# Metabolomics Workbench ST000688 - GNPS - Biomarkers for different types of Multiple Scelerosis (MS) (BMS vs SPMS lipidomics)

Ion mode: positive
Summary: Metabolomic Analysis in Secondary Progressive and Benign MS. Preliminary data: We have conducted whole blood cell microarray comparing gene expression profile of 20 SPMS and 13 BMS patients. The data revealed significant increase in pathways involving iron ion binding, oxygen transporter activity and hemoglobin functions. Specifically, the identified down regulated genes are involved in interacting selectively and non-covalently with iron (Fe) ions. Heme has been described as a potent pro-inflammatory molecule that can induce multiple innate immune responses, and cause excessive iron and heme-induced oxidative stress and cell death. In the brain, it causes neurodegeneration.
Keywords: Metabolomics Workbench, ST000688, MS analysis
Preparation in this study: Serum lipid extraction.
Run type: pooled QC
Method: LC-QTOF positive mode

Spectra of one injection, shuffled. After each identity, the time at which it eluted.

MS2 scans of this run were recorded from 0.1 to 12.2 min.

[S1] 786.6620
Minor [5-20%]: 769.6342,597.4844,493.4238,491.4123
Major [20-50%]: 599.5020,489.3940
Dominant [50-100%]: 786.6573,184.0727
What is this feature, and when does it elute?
triacylglycerol; TG 46:5; C49H84O6; [M+NH4]+. RT = 551 s.
Peak formulas, by exact mass: 786.6573 precursor | 769.6342 C49H85O6+ loss of NH3 | 599.5020 C39H67O4+ | 597.4844 C39H65O4+ | 493.4238 C31H57O4+ | 489.3940 C31H53O4+

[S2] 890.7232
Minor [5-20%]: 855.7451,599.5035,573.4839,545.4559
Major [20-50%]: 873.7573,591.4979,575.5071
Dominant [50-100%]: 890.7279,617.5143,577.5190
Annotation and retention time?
Ion formula C57H96NO6+; adduct and structure open. Likely class: Glycerolipids. (p = 0.96). RT = 582 s.
Peak formulas, by exact mass: 890.7279 precursor | 617.5143 C39H69O5+ | 599.5035 C39H67O4+ | 591.4979 C37H67O5+ | 577.5190 C37H69O4+ | 575.5071 C40H65NO+• | 545.4559 C35H61O4+

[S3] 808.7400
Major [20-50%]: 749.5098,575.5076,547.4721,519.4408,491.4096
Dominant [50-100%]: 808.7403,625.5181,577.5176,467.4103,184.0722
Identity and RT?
Formula only (level 4): ion C50H98NO6+; adduct uncertain. RT = 573 s.
Peak formulas, by exact mass: 808.7403 precursor | 577.5176 C37H69O4+ | 467.4103 C29H55O4+ | 184.0722 C9H12O4+•

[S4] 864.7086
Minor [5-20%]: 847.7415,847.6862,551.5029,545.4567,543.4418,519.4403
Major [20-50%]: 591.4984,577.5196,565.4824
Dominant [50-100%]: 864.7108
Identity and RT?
[M+NH4]+ of TG 52:8, C55H90O6 (rule-based lipid annotation). RT = 573 s.
Peak formulas, by exact mass: 864.7108 precursor | 591.4984 C37H67O5+ | 577.5196 C37H69O4+ | 565.4824 C35H65O5+ | 551.5029 C35H67O4+ | 545.4567 C35H61O4+ | 543.4418 C35H59O4+ | 519.4403 C33H59O4+

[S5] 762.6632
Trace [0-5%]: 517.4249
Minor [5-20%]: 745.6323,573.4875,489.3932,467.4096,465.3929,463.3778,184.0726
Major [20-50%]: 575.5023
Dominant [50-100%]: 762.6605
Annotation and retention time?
Lipid: TG 44:3 (C47H84O6, [M+NH4]+). RT = 563 s.
Peak formulas, by exact mass: 762.6605 precursor | 745.6323 C47H85O6+ loss of NH3 | 575.5023 C37H67O4+ | 573.4875 C37H65O4+ | 517.4249 C33H57O4+ | 489.3932 C31H53O4+ | 467.4096 C29H55O4+ | 465.3929 C29H53O4+ | 463.3778 C29H51O4+

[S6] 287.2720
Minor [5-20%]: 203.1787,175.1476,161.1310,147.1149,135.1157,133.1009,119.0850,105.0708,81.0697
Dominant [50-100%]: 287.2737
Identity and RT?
Ion formula C21H35+; adduct and structure open. (p = 0.99). RT = 658 s.
Peak formulas, by exact mass: 287.2737 precursor | 203.1787 C15H23+ loss of C6H12 | 175.1476 C13H19+ | 133.1009 C10H13+ | 119.0850 C9H11+ | 105.0708 C8H9+ | 81.0697 C6H9+

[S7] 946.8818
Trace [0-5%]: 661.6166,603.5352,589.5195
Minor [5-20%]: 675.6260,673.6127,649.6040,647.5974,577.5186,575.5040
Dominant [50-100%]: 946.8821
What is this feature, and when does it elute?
[M+NH4]+ of TG 57:2, C60H112O6 (rule-based lipid annotation). RT = 674 s.
Peak formulas, by exact mass: 946.8821 precursor | 675.6260 C44H83O4+ | 673.6127 C44H81O4+ | 661.6166 C43H81O4+ | 647.5974 C42H79O4+ | 603.5352 C39H71O4+ | 589.5195 C38H69O4+ | 577.5186 C37H69O4+ | 575.5040 C37H67O4+

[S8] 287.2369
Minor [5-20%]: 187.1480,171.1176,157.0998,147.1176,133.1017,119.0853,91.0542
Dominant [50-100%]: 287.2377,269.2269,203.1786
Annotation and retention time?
Ion formula C20H31O+; adduct and structure open. (p = 1.00). RT = 611 s.
Peak formulas, by exact mass: 287.2377 precursor | 269.2269 C20H29+ loss of H2O | 203.1786 C15H23+ loss of C5H8O | 187.1480 C14H19+ | 171.1176 C13H15+ | 147.1176 C11H15+ | 133.1017 C10H13+ | 119.0853 C9H11+ | 91.0542 C7H7+

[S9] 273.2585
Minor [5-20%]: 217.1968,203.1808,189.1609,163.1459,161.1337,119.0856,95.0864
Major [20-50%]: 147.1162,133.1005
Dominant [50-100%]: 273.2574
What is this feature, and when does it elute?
Ion formula C20H33+; adduct and structure open. (p = 1.00). RT = 658 s.
Peak formulas, by exact mass: 273.2574 precursor | 147.1162 C11H15+ | 133.1005 C10H13+ | 119.0856 C9H11+ | 95.0864 C7H11+

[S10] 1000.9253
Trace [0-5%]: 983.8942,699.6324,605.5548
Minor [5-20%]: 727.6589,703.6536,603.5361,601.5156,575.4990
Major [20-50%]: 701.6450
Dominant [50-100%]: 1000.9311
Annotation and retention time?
Level 3: TG 61:3 | C64H118O6 | [M+NH4]+. RT = 691 s.
Peak formulas, by exact mass: 1000.9311 precursor | 727.6589 C48H87O4+ | 701.6450 C46H85O4+ | 603.5361 C39H71O4+

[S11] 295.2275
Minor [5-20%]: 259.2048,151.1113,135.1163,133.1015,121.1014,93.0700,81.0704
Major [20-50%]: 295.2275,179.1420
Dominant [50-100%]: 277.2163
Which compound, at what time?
C18H31O3+; most likely C18H30O3 as [M+H]+. No structure assigned. (p = 0.90). RT = 567 s.
Peak formulas, by exact mass: 295.2275 precursor | 277.2163 C18H29O2+ loss of H2O | 259.2048 C18H27O+ loss of 2 H2O | 151.1113 C10H15O+ | 135.1163 C10H15+ | 133.1015 C10H13+ | 121.1014 C9H13+ | 93.0700 C7H9+ | 81.0704 C6H9+

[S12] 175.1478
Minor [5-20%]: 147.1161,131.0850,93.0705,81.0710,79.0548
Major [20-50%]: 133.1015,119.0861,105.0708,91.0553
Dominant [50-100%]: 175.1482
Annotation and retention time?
Ion formula C13H19+; adduct and structure open. (p = 1.00). RT = 641 s.
Peak formulas, by exact mass: 175.1482 precursor | 147.1161 C11H15+ loss of C2H4 | 133.1015 C10H13+ loss of C3H6 | 131.0850 C10H11+ loss of C3H8 | 119.0861 C9H11+ loss of C4H8 | 105.0708 C8H9+ loss of C5H10 | 93.0705 C7H9+ loss of C6H10 | 79.0548 C6H7+ loss of C7H12

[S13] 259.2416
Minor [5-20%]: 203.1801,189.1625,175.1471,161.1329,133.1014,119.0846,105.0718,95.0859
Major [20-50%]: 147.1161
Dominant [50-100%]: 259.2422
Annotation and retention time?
Ion formula C19H31+; adduct and structure open. (p = 0.95). RT = 658 s.
Peak formulas, by exact mass: 259.2422 precursor | 203.1801 C15H23+ loss of C4H8 | 175.1471 C13H19+ loss of C6H12 | 161.1329 C12H17+ loss of C7H14 | 147.1161 C11H15+ | 133.1014 C10H13+ | 119.0846 C9H11+ | 95.0859 C7H11+

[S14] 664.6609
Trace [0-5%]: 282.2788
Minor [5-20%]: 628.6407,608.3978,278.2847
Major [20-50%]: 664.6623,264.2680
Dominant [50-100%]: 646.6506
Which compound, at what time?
C43H86NO3+; most likely C43H85NO3 as [M+H]+. No structure assigned. Likely class: Sphingolipids. (p = 0.98). RT = 545 s.
Peak formulas, by exact mass: 664.6623 precursor | 646.6506 C43H84NO2+ loss of H2O | 628.6407 C43H82NO+ loss of 2 H2O | 282.2788 C18H36NO+ | 278.2847 C19H36N+ | 264.2680 C18H34N+

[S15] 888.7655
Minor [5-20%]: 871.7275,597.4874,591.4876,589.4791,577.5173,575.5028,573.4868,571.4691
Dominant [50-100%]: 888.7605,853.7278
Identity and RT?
C55H102NO7+; most likely C55H98O7 as [M+NH4]+. No structure assigned. Likely class: Glycerolipids. (p = 0.98). RT = 546 s.
Peak formulas, by exact mass: 888.7605 precursor | 853.7278 C55H97O6+ loss of H2O + NH3 | 577.5173 C37H69O4+ | 575.5028 C37H67O4+ | 573.4868 C37H65O4+ | 571.4691 C37H63O4+

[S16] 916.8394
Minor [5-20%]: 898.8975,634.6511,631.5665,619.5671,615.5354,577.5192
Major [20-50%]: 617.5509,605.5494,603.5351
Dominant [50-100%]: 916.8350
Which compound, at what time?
C58H106O6, [M+NH4]+: TG 55:3 or an isomer (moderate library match). Belongs to triacylglycerol. RT = 648 s.
Peak formulas, by exact mass: 916.8350 precursor | 634.6511 C42H84NO2+ | 619.5671 C40H75O4+ | 617.5509 C40H73O4+ | 615.5354 C40H71O4+ | 603.5351 C39H71O4+

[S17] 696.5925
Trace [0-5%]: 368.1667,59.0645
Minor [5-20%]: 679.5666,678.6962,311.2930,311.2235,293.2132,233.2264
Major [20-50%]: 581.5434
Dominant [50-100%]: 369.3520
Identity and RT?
C45H78NO4+; most likely C45H74O4 as [M+NH4]+. No structure assigned. Likely class: Steroids and steroid derivatives. (p = 0.92). RT = 530 s.
Peak formulas, by exact mass: 679.5666 C45H75O4+ loss of NH3 | 369.3520 C27H45+ | 311.2930 C20H39O2+ | 311.2235 C21H29NO+• | 233.2264 C17H29+

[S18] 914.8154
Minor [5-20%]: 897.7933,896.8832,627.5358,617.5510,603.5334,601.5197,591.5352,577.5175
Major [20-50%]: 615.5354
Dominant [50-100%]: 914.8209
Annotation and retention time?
Ion formula C58H108NO6+; adduct and structure open. Likely class: Glycerolipids. (p = 0.99). RT = 634 s.
Peak formulas, by exact mass: 914.8209 precursor | 897.7933 C58H105O6+ loss of NH3 | 627.5358 C41H71O4+ | 617.5510 C40H73O4+ | 615.5354 C40H71O4+ | 603.5334 C39H71O4+ | 601.5197 C39H69O4+ | 591.5352 C38H71O4+ | 577.5175 C37H69O4+

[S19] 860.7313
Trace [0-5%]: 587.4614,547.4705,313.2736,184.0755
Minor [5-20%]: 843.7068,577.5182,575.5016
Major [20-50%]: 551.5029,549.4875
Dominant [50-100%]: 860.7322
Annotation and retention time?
C53H98NO7+; most likely C53H94O7 as [M+NH4]+. No structure assigned. (p = 0.98). RT = 584 s.
Peak formulas, by exact mass: 860.7322 precursor | 843.7068 C53H95O7+ loss of NH3 | 577.5182 C37H69O4+ | 575.5016 C37H67O4+ | 551.5029 C35H67O4+ | 549.4875 C35H65O4+ | 547.4705 C35H63O4+ | 313.2736 C19H37O3+ | 184.0755 C12H10NO+

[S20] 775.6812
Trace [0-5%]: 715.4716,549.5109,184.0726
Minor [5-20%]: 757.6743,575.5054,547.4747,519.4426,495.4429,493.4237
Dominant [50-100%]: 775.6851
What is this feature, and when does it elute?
C49H91O6+; most likely C49H90O6 as [M+H]+. No structure assigned. Likely class: Glycerolipids. (p = 0.98). RT = 593 s.
Peak formulas, by exact mass: 775.6851 precursor | 757.6743 C49H89O5+ loss of H2O | 575.5054 C37H67O4+ | 547.4747 C35H63O4+ | 519.4426 C33H59O4+ | 495.4429 C31H59O4+ | 493.4237 C31H57O4+ | 184.0726 C9H12O4+•

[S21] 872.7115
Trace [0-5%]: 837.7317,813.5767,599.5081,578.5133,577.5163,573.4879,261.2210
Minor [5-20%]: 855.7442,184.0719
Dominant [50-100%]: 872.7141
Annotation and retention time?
Lipid: PC 42:1 (C50H98NO8P, [M+H]+). RT = 548 s.
Peak formulas, by exact mass: 872.7141 precursor | 578.5133 C36H68NO4+ | 577.5163 C37H69O4+ | 261.2210 C18H29O+

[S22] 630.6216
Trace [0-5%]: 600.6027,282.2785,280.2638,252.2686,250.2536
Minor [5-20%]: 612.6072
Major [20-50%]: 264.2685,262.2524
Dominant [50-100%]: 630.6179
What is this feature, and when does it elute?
ceramide; Cer 42:2;O2; C42H81NO3; [M+H-H2O]+. RT = 619 s.
Peak formulas, by exact mass: 630.6179 precursor | 612.6072 C42H78NO+ loss of H2O | 282.2785 C18H36NO+ | 280.2638 C18H34NO+ | 264.2685 C18H34N+ | 262.2524 C18H32N+ | 252.2686 C17H34N+ | 250.2536 C17H32N+

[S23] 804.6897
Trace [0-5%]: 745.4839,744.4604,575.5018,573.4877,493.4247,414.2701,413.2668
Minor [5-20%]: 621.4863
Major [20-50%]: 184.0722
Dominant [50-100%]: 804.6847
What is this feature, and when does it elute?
[M+H]+ of PC O-38:0, C46H94NO7P (rule-based lipid annotation). RT = 540 s.
Peak formulas, by exact mass: 804.6847 precursor | 621.4863 C34H70O7P+ | 184.0722 C9H12O4+•

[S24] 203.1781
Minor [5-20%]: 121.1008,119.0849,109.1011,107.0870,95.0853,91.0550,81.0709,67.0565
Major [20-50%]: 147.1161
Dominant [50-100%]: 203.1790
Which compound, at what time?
Ion formula C15H23+; adduct and structure open. (p = 1.00). RT = 641 s.
Peak formulas, by exact mass: 203.1790 precursor | 147.1161 C11H15+ loss of C4H8 | 121.1008 C9H13+ loss of C6H10 | 119.0849 C9H11+ loss of C6H12 | 109.1011 C8H13+ loss of C7H10 | 95.0853 C7H11+ | 91.0550 C7H7+

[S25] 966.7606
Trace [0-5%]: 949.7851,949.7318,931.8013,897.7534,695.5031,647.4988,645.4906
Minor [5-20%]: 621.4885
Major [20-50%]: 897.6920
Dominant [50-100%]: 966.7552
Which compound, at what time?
triacylglycerol; TG 60:13; C63H96O6; [M+NH4]+. RT = 585 s.
Peak formulas, by exact mass: 966.7552 precursor | 949.7318 C63H97O6+ loss of NH3 | 897.7534 C60H99NO4+• | 897.6920 C59H93O6+ loss of C4H7N | 695.5031 C47H67O4+ | 621.4885 C41H65O4+

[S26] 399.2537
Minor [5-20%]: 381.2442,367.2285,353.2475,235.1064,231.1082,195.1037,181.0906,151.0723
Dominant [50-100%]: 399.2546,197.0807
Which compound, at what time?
Ion formula C25H35O4+; adduct and structure open. Likely class: Prenol lipids. (p = 0.99). RT = 598 s.
Peak formulas, by exact mass: 399.2546 precursor | 381.2442 C25H33O3+ loss of H2O | 367.2285 C24H31O3+ loss of CH4O | 353.2475 C24H33O2+ loss of CH2O2 | 197.0807 C10H13O4+

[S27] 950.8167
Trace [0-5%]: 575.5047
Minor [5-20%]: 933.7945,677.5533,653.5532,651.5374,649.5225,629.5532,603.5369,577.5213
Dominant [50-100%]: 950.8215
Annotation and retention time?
Ion formula C61H108NO6+; adduct and structure open. Likely class: Glycerolipids. (p = 1.00). RT = 625 s.
Peak formulas, by exact mass: 950.8215 precursor | 933.7945 C61H105O6+ loss of NH3 | 677.5533 C45H73O4+ | 653.5532 C43H73O4+ | 651.5374 C43H71O4+ | 649.5225 C43H69O4+ | 575.5047 C37H67O4+

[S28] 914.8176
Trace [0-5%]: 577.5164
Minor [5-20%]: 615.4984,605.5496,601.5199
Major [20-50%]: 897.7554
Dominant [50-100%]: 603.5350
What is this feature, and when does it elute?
C58H108NO6+; most likely C58H104O6 as [M+NH4]+. No structure assigned. Likely class: Glycerolipids. (p = 0.97). RT = 602 s.
Peak formulas, by exact mass: 615.4984 C39H67O5+ | 605.5496 C39H73O4+ | 603.5350 C39H71O4+ | 601.5199 C39H69O4+ | 577.5164 C37H69O4+

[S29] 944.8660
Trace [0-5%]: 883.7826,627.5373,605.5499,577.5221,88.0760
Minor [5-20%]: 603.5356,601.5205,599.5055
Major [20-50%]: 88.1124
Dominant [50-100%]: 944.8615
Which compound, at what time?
Ion formula C60H114NO6+; adduct and structure open. Likely class: Glycerolipids. (p = 0.93). RT = 628 s.
Peak formulas, by exact mass: 944.8615 precursor | 605.5499 C39H73O4+ | 603.5356 C39H71O4+ | 601.5205 C39H69O4+ | 577.5221 C37H69O4+

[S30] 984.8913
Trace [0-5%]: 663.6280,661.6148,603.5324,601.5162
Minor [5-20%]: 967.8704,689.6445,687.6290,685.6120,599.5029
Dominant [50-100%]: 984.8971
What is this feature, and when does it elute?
triacylglycerol; TG 60:4; C63H114O6; [M+NH4]+. RT = 671 s.
Peak formulas, by exact mass: 984.8971 precursor | 967.8704 C63H115O6+ loss of NH3 | 689.6445 C45H85O4+ | 687.6290 C45H83O4+ | 685.6120 C45H81O4+ | 663.6280 C43H83O4+ | 661.6148 C43H81O4+ | 603.5324 C39H71O4+ | 601.5162 C39H69O4+ | 599.5029 C39H67O4+

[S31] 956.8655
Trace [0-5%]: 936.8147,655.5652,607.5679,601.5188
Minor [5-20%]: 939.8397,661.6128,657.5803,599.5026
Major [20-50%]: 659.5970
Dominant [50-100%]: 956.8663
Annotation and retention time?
[M+NH4]+ of TG 58:4, C61H110O6 (rule-based lipid annotation). RT = 656 s.
Peak formulas, by exact mass: 956.8663 precursor | 939.8397 C61H111O6+ loss of NH3 | 661.6128 C43H81O4+ | 659.5970 C43H79O4+ | 657.5803 C43H77O4+ | 655.5652 C43H75O4+ | 607.5679 C39H75O4+ | 601.5188 C39H69O4+ | 599.5026 C39H67O4+

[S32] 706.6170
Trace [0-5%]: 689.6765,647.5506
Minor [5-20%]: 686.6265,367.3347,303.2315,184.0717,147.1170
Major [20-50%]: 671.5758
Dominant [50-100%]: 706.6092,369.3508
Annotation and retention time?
Lipid CE 20:4;O (C47H76O3, [M+NH4]+); chains and positions are not fixed. (p = 0.96). RT = 556 s.
Peak formulas, by exact mass: 706.6092 precursor | 671.5758 C47H75O2+ loss of H2O + NH3 | 369.3508 C27H45+ | 367.3347 C27H43+ | 303.2315 C20H31O2+ | 147.1170 C11H15+
